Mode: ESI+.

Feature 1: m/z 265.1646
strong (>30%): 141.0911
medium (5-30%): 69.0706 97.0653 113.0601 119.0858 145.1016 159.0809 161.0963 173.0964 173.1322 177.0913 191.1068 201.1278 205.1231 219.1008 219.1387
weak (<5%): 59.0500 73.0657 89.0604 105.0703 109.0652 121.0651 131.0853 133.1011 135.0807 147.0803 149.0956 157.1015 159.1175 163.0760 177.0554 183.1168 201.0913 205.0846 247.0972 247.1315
Likely formula C12H24O6 ([M+H]+, ion C12H25O6+). (p = 0.97). RT 250 s.
Peaks: m/z 69.0706 C5H9+ | m/z 89.0604 C4H9O2+ | m/z 97.0653 C6H9O+ | m/z 113.0601 C6H9O2+ | m/z 119.0858 C9H11+ | m/z 131.0853 C10H11+ | m/z 135.0807 C9H11O+ | m/z 141.0911 C8H13O2+ | m/z 145.1016 C11H13+ | m/z 149.0956 C10H13O+ | m/z 161.0963 C11H13O+ | m/z 163.0760 C10H11O2+ | m/z 177.0913 C11H13O2+ loss of CH12O4
Ranked candidates for C12H24O6 [M+H]+: 2-[2-(2-hydroxyethoxy)ethoxy]ethyl 6-hydroxyhexanoate, O=C(CCCCCO)OCCOCCOCCO (18%) | none of these (82%)

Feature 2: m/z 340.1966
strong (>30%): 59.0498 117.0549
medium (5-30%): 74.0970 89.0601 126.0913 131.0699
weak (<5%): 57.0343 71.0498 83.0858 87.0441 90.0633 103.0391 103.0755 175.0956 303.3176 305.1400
Likely formula C14H26O8 ([M+NH4]+, ion C14H30NO8+). (p = 0.97). RT 260 s.
Peaks: m/z 59.0498 C3H7O+ | m/z 83.0858 C6H11+ | m/z 89.0601 C4H9O2+ | m/z 117.0549 C5H9O3+ | m/z 131.0699 C6H11O3+

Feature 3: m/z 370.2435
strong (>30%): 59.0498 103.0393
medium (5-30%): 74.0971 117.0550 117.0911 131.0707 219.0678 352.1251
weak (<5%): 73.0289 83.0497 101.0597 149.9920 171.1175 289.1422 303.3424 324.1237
Ion formula C16H36NO8+; adduct and structure open. Class: Carboxylic acids and derivatives. (p = 0.99). RT 268 s.
Peaks: m/z 59.0498 C3H7O+ | m/z 73.0289 C3H5O2+ | m/z 103.0393 C4H7O3+ | m/z 117.0550 C5H9O3+ | m/z 117.0911 C6H13O2+ | m/z 131.0707 C6H11O3+

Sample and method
Source given for the study: environmental samples
Instrument: Q Exactive HF
Preparation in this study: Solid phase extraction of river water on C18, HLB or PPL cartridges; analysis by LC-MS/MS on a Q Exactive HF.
Material: river water dissolved organic matter
Extract: C18 solid phase extraction
Dataset: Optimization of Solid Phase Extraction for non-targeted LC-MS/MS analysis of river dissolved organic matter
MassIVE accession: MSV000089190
